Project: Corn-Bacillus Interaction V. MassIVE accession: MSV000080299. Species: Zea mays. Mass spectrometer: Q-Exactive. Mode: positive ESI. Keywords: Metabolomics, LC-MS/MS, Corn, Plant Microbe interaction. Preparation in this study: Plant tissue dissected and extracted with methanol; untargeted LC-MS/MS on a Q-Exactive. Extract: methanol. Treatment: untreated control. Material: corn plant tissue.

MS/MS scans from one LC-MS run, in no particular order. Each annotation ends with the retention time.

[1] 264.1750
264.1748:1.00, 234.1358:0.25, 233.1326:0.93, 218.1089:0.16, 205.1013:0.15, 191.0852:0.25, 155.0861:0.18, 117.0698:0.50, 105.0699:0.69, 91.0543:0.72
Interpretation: Ion formula C19H22N+; adduct and structure open. Likely class: Dibenzocycloheptenes. Confidence 1.00. It comes off at 222 s.
Annotated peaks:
91.0543: C7H7+
105.0699: C8H9+
117.0698: C9H9+
155.0861: C12H11+
191.0852: C15H11+ (loss of C4H11N)
205.1013: C16H13+ (loss of C3H9N)
218.1089: C17H14+•
233.1326: C18H17+ (loss of CH5N)
264.1748: C19H22N+ precursor

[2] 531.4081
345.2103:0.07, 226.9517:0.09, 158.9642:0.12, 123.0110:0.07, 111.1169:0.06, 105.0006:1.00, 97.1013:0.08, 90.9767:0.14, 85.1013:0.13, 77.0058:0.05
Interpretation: [M+H]+ of C30H58O5S; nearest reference CCCCCCCCCCCCOC(=O)CCSCCC(=O)OCCCCCCC(O)CCCCC, or a close isomer. Branching and double-bond position are not determined by this spectrum. It comes off at 402 s.
Annotated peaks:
77.0058: C2H5OS+
85.1013: C6H13+
97.1013: C7H13+
105.0006: C3H5O2S+
111.1169: C8H15+
123.0110: C3H7O3S+
345.2103: C18H33O4S+

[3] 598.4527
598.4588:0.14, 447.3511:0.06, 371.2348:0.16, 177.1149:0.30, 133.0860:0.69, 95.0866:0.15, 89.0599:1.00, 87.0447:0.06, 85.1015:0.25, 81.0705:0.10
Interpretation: Ion formula C30H64NO10+; adduct and structure open. Confidence 0.99. It comes off at 340 s.
Annotated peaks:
81.0705: C6H9+
85.1015: C6H13+
87.0447: C4H7O2+
89.0599: C4H9O2+
133.0860: C6H13O3+
177.1149: C11H15NO+•
598.4588: C30H64NO10+ precursor

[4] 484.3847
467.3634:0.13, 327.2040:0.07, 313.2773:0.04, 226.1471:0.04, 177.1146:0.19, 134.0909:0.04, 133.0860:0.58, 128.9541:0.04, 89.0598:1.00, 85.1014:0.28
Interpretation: C24H54NO8+; most likely C24H50O8 as [M+NH4]+. No structure assigned. Confidence 0.97. It comes off at 311 s.
Annotated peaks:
85.1014: C6H13+
89.0598: C4H9O2+
133.0860: C6H13O3+
177.1146: C11H15NO+•
Ranked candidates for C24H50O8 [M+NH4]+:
CCCCCCCCCCOCCOCCOCCOCCOCCOCCOCCO, p=0.49
CC(C)CCCCCCCOCCOCCOCCOCCOCCOCCOCCO, p=0.04
none of these, p=0.47

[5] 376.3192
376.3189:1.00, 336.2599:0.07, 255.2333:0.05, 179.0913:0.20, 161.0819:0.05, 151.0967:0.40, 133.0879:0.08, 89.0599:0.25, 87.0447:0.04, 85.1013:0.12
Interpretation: Ion formula C22H43NNaO2+; adduct and structure open. Another ion of the same compound would help confirm this. Confidence 0.94. It comes off at 343 s.
Annotated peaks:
85.1013: C6H13+
87.0447: C4H7O2+
255.2333: C16H31O2+
376.3189: C22H43NNaO2+ precursor

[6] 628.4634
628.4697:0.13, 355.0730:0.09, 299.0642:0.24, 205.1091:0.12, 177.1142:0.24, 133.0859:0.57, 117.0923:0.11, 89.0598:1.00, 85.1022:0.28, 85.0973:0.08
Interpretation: Ion formula C31H66NO11+; adduct and structure open. Confidence 0.98. It comes off at 336 s.
Annotated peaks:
85.1022: C6H13+
89.0598: C4H9O2+
133.0859: C6H13O3+
177.1142: C11H15NO+•
205.1091: C12H15NO2+•
628.4697: C31H66NO11+ precursor
